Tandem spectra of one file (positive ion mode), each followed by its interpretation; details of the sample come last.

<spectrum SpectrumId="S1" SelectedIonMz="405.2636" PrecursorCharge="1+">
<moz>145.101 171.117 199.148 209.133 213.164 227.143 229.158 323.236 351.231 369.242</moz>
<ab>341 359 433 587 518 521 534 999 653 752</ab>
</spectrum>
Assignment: Assigned ions: 369.242 C24H33O3+, 351.231 C24H31O2+, 323.236 C23H31O+, 229.158 C16H21O+, 227.143 C16H19O+, 209.133 C16H17+. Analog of Dehydrocholic acid (CC(CCC(=O)O)C1CCC2C3C(=O)CC4CC(=O)CCC4(C)C3CC(=O)C12C); mass difference +2.0157, +H2. Likely C24H36O5, observed as [M+H]+. The scaffold is a hypothesis. Elutes at 2.4 min.

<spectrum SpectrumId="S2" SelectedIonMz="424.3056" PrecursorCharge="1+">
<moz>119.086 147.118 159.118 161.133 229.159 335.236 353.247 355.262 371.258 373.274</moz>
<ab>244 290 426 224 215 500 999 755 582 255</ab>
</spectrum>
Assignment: C24H42NO5+; most likely C24H38O5 as [M+NH4]+. No structure assigned. Likely class: Steroids and steroid derivatives. Elutes at 2.6 min.
Structure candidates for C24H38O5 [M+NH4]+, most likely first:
  3-alpha-7-beta-12-keto, CC(CCC(=O)O)C1CCC2C3C(O)CC4CC(O)CCC4(C)C3CC(=O)C12C, p=23%
  CC(CCC(=O)O)C1CCC2C3C(O)C(=O)C4CC(O)CCC4(C)C3CCC12C, p=9%
  CC(CCC(=O)O)C1CCC2C3C(CCC12C)C1(C)CCC(O)CC1(O)C3C=O, p=4%
  CC(CCC(=O)O)C1CCC2C3COC(=O)C4CC(O)CCC4(C)C3CCC12C, p=3%
  something else, p=61%

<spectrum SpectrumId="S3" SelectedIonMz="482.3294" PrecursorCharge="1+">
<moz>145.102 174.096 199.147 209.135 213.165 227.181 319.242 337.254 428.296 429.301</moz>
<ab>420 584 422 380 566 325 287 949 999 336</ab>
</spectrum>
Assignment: Peaks explained: 337.254 C24H33O+, 213.165 C16H21+, 174.096 C8H16NOS+. C27H48NO4S+; most likely C27H47NO4S as [M+H]+. No structure assigned. Likely class: Steroids and steroid derivatives. Elutes at 2.7 min.
Structure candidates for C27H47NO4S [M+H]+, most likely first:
  CSCCNC(=O)CCC(C)C1CCC2C3C(O)CC4CC(O)CCC4(C)C3CC(O)C12C, p=52%
  CSCCNC(=O)CCC(C)C1CCC2C3C(O)C(O)C4CC(O)CCC4(C)C3CCC12C, p=9%
  something else, p=39%

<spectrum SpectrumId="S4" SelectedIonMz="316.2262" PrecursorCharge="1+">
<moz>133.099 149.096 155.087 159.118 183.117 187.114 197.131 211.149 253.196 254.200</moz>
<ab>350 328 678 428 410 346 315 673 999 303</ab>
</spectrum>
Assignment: Peaks explained: 253.196 C19H25+, 211.149 C16H19+, 159.118 C12H15+, 155.087 C12H11+. The ion is C20H30NO2+. Elutes at 3.4 min.
Structure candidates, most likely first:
  CC(C)c1ccc2c(c1)C(O)CC1C(C)(C(N)=O)CCCC21C as [M+H]+ (in silico), p=8%
  CC(C)c1ccc2c(c1)CC1OC(=O)C3(C)CCCC2(C)C13 as [M+NH4]+, p=7%
  something else, p=85%

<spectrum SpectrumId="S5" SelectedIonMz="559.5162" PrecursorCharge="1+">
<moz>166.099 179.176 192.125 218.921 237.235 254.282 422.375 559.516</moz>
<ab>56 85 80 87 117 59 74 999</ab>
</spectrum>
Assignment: C34H68N2NaO2+; most likely C34H68N2O2 as [M+Na]+. No structure assigned. Another ion of the same compound would help confirm this. Elutes at 7.5 min.

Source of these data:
Organism or sample type: Mus musculus
Instrument: impact
Study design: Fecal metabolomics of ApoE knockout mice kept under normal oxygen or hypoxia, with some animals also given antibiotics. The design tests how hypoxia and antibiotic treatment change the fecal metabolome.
Material: feces
Genotype: ApoE knockout
Title: ApoE-Knockout Mice Hypoxia Antibiotics
Keywords: Fecal, Mouse, Hypoxia
MassIVE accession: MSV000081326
